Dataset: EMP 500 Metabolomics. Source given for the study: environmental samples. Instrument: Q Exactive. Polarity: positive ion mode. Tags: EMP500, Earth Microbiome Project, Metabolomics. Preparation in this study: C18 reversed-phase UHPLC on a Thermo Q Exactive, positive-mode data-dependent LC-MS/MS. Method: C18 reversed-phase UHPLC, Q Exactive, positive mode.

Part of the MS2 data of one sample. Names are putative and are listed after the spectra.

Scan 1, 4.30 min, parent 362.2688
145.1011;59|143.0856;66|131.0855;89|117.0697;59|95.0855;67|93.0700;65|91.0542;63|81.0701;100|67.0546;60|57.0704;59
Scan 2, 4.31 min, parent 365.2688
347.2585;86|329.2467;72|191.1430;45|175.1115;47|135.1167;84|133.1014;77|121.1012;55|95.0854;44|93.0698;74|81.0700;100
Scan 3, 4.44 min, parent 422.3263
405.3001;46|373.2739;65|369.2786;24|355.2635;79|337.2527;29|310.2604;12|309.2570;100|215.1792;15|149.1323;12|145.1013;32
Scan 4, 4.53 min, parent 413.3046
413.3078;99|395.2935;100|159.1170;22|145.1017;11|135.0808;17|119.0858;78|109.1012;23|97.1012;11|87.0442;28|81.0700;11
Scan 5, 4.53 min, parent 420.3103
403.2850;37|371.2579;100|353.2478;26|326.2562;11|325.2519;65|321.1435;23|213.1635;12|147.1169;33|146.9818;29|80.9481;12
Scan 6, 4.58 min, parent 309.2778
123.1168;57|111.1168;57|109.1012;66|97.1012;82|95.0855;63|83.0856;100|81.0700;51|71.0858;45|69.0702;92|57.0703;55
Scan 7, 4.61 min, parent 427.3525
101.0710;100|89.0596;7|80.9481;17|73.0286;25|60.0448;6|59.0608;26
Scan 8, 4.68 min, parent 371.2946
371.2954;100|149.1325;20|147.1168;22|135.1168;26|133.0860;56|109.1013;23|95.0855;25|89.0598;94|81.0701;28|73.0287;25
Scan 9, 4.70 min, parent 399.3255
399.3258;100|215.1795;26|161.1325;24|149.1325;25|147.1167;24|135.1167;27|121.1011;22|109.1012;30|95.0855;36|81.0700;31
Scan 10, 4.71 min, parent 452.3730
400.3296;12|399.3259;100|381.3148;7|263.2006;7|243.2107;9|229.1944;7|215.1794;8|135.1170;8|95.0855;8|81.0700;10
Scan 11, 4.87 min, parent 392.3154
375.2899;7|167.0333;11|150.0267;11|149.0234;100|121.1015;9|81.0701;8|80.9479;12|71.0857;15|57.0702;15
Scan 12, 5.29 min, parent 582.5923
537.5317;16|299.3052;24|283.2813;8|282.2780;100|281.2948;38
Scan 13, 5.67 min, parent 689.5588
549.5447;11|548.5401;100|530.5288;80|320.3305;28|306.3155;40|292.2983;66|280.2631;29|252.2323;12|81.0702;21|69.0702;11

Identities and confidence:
1 (362.2688): The ion is C22H36NO3+. Estimated probability 1.00.
Peak formulas, by exact mass: 145.1011: C11H13+ | 143.0856: C11H11+ | 131.0855: C10H11+ | 117.0697: C9H9+ | 95.0855: C7H11+ | 93.0700: C7H9+ | 91.0542: C7H7+ | 81.0701: C6H9+ | 67.0546: C5H7+ | 57.0704: C4H9+
2 (365.2688): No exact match. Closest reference: FA 18:2;O3 ([M+H-H2O]+ 311.2217), shifted by +54.0470 (+C4H6). Ion formula C22H37O4+. The link is tentative.
Peak formulas, by exact mass: 347.2585: C22H35O3+ loss of H2O | 329.2467: C22H33O2+ loss of 2 H2O | 191.1430: C13H19O+ | 135.1167: C10H15+ | 133.1014: C10H13+ | 121.1012: C9H13+ | 95.0854: C7H11+ | 93.0698: C7H9+ | 81.0700: C6H9+
3 (422.3263): The ion is C25H44NO4+. Likely class: Steroids and steroid derivatives. Estimated probability 1.00.
Peak formulas, by exact mass: 405.3001: C25H41O4+ loss of NH3 | 373.2739: C24H37O3+ loss of CH7NO | 369.2786: C25H37O2+ loss of 2 H2O + NH3 | 355.2635: C24H35O2+ loss of CH9NO2 | 337.2527: C24H33O+ loss of CH11NO3 | 309.2570: C23H33+ | 215.1792: C16H23+ | 149.1323: C11H17+ | 145.1013: C11H13+
4 (413.3046): Not annotated.
5 (420.3103): Likely formula C25H38O4 ([M+NH4]+, ion C25H42NO4+). Likely class: Steroids and steroid derivatives.
Ranked candidates for C25H38O4 [M+NH4]+: COC(=O)CCC(C)C1CCC2C3CCC4CC(=O)CCC4(C)C3CC(=O)C12C, p=0.32 | COC(=O)CCC(C)C1CCC2C3CCC4CC5CCC4(C)C3(O5)C(=O)CC12C, p=0.05 | COC(=O)CCC(C)C1CCC2C3C(=O)CC4CCCCC4(C)C3CC(=O)C12C, p=0.04 | COC(=O)CCC(C)C1CCC2C3C(=O)CC4CCCCC4(C)C3C(=O)CC12C, p=0.03 | 5beta-Cholanic acid 3,7-dione methyl ester, COC(=O)CCC(C)C1CCC2C3C(=O)CC4CC(=O)CCC4(C)C3CCC12C, p=0.03 | other, p=0.53
Peak formulas, by exact mass: 403.2850: C25H39O4+ loss of NH3 | 371.2579: C24H35O3+ loss of CH7NO | 353.2478: C24H33O2+ loss of CH9NO2 | 325.2519: C23H33O+ loss of C2H9NO3 | 213.1635: C16H21+ | 147.1169: C11H15+
6 (309.2778): The ion is C20H37O2+. Likely class: Fatty Acyls. Estimated probability 1.00.
Peak formulas, by exact mass: 123.1168: C9H15+ | 111.1168: C8H15+ | 109.1012: C8H13+ | 97.1012: C7H13+ | 95.0855: C7H11+ | 83.0856: C6H11+ | 81.0700: C6H9+ | 71.0858: C5H11+ | 69.0702: C5H9+ | 57.0703: C4H9+
7 (427.3525): Tentative composition C24H47N2O4+. Another ion of the same compound would help confirm this.
Peak formulas, by exact mass: 101.0710: C4H9N2O+ | 73.0286: C3H5O2+ | 60.0448: C2H6NO+ | 59.0608: C2H7N2+
8 (371.2946): The ion is C25H39O2+. Likely class: Steroids and steroid derivatives. Estimated probability 1.00.
Peak formulas, by exact mass: 371.2954: precursor | 149.1325: C11H17+ | 147.1168: C11H15+ | 135.1168: C10H15+ | 109.1013: C8H13+ | 95.0855: C7H11+ | 81.0701: C6H9+ | 73.0287: C3H5O2+
9 (399.3255): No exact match. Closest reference: ChenoDeoxyCholic acid, CC(CCC(=O)O)C1CCC2C3C(O)CC4CC(O)CCC4(C)C3CCC12C ([M+H-2H2O]+ 357.2788), shifted by +42.0470 (+C3H6). That gives C27H43O2+. Possibly an in-source product of 10.
Peak formulas, by exact mass: 399.3258: precursor | 215.1795: C16H23+ | 161.1325: C12H17+ | 149.1325: C11H17+ | 147.1167: C11H15+ | 135.1167: C10H15+ | 121.1011: C9H13+ | 109.1012: C8H13+ | 95.0855: C7H11+ | 81.0700: C6H9+
10 (452.3730): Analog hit: ChenoDeoxyCholic acid | CC(CCC(=O)O)C1CCC2C3C(O)CC4CC(O)CCC4(C)C3CCC12C | [M+NH4]+ | delta +42.0470 | +C3H6. That gives C27H46O4 ([M+NH4]+). The formula is firmer than the structure.
Peak formulas, by exact mass: 399.3259: C27H43O2+ loss of 2 H2O + NH3 | 381.3148: C27H41O+ loss of H9NO3 | 263.2006: C17H27O2+ | 243.2107: C18H27+ | 229.1944: C17H25+ | 215.1794: C16H23+ | 135.1170: C10H15+ | 95.0855: C7H11+ | 81.0700: C6H9+
11 (392.3154): The ion is C24H42NO3+. Estimated probability 0.94.
Peak formulas, by exact mass: 375.2899: C24H39O3+ loss of NH3 | 149.0234: C8H5O3+ | 121.1015: C9H13+ | 81.0701: C6H9+ | 71.0857: C5H11+ | 57.0702: C4H9+
12 (582.5923): The ion is C36H76N3O2+. Another ion of the same compound would help confirm this.
Peak formulas, by exact mass: 299.3052: C18H39N2O+ | 282.2780: C18H36NO+ | 281.2948: C18H37N2+
13 (689.5588): Likely formula C38H77N2O6P ([M+H]+, ion C38H78N2O6P+). Likely class: Organic phosphoric acids and derivatives. Estimated probability 0.99.
Peak formulas, by exact mass: 548.5401: C36H70NO2+ | 530.5288: C36H68NO+ | 320.3305: C22H42N+ | 306.3155: C21H40N+ | 280.2631: C18H34NO+ | 252.2323: C16H30NO+ | 81.0702: C6H9+ | 69.0702: C5H9+
